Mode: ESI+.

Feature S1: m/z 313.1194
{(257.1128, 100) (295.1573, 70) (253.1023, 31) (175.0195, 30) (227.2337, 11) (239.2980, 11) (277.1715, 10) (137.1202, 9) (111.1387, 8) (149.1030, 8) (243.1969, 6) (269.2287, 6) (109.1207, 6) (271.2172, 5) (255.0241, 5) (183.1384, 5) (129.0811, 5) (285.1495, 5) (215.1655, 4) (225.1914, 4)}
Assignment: Unassigned. RT = 296 s

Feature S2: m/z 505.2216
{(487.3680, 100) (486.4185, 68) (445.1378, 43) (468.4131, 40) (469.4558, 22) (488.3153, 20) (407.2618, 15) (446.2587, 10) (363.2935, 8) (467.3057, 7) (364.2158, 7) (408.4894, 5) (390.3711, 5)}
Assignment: No confident match or formula. RT = 400 s

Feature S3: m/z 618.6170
{(264.2684, 100)[C18H34N+] (282.2791, 20)[C18H36NO+] (250.2529, 12)[C17H32N+] (252.2686, 12)[C17H34N+] (600.6076, 8)[C41H78NO+ (loss of H2O)]}
Assignment: The ion is C41H80NO2+. Likely class: Sphingolipids. (p = 1.00). RT = 1439 s

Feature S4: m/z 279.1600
{(149.0231, 100)[C8H5O3+]}
Assignment: C16H23O4+; most likely C16H22O4 as [M+H]+. No structure assigned. Likely class: Benzene and substituted derivatives. (p = 0.97). RT = 265 s.
Candidates for C16H22O4 [M+H]+, with the chance of each: Dibutyl phthalate, CCCCOC(=O)c1ccccc1C(=O)OCCCC, p=30%; Diisobutyl phthalate, CC(C)COC(=O)c1ccccc1C(=O)OCC(C)C, p=8%; MEHP, CCCCC(CC)COC(=O)c1ccccc1C(=O)O, p=8%; Octyl hydrogen phthalate, CCCCCCCCOC(=O)c1ccccc1C(=O)O, p=6%; none of these, p=48%

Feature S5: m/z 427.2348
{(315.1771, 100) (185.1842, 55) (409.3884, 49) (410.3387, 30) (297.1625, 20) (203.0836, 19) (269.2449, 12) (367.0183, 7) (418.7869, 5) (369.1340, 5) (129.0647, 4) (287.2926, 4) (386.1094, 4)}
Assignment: Not annotated. RT = 293 s

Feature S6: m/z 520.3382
{(184.0730, 100)[C5H15NO4P+] (104.1066, 47)[C5H14NO+] (520.3394, 24)[C26H51NO7P+ precursor] (502.3290, 11)[C26H49NO6P+ (loss of H2O)]}
Assignment: Lipid: LPC 18:2 (C26H50NO7P, [M+H]+). The chain is known only by its carbons and double bonds. RT = 411 s

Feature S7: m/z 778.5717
{(387.2888, 100)[C25H39O3+] (392.2917, 24)[C20H43NO4P+] (184.0731, 21)[C5H15NO4P+] (294.3151, 16)[C20H40N+] (119.0854, 7)[C9H11+] (93.0694, 7)[C7H9+] (133.1010, 6)[C10H13+] (91.0538, 6)[C7H7+] (95.0851, 6)[C7H11+] (105.0696, 6)[C8H9+] (107.0853, 5)[C8H11+] (121.1010, 5)[C9H13+] (131.0853, 5)[C10H11+] (145.1011, 4)[C11H13+] (185.0768, 4)}
Assignment: The ion is C45H81NO7P+. Likely class: Glycerophospholipids. (p = 1.00). RT = 1340 s

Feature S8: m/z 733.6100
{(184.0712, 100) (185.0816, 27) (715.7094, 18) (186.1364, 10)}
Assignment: No confident match or formula. RT = 1224 s

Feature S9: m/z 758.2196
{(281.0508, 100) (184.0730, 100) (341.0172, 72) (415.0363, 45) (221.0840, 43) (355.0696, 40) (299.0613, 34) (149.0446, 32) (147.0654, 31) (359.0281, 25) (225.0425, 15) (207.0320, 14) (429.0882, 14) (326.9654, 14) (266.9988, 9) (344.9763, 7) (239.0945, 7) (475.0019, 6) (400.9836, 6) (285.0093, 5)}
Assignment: Unknown. RT = 1366 s

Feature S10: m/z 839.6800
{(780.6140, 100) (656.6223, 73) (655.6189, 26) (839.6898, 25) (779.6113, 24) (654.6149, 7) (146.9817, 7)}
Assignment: Unassigned. RT = 1457 s

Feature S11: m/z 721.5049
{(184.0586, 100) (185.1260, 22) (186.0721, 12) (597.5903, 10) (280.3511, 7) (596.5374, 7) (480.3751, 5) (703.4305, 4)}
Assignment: Unassigned. RT = 1262 s

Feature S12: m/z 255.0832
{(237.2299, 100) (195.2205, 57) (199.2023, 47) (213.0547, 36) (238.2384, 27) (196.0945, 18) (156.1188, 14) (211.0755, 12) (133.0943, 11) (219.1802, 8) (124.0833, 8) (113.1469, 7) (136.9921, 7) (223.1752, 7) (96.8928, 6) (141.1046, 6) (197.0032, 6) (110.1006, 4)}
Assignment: No confident match or formula. RT = 428 s

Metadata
Source: Homo sapiens
Mass spectrometer: LTQ Velos ETD
Run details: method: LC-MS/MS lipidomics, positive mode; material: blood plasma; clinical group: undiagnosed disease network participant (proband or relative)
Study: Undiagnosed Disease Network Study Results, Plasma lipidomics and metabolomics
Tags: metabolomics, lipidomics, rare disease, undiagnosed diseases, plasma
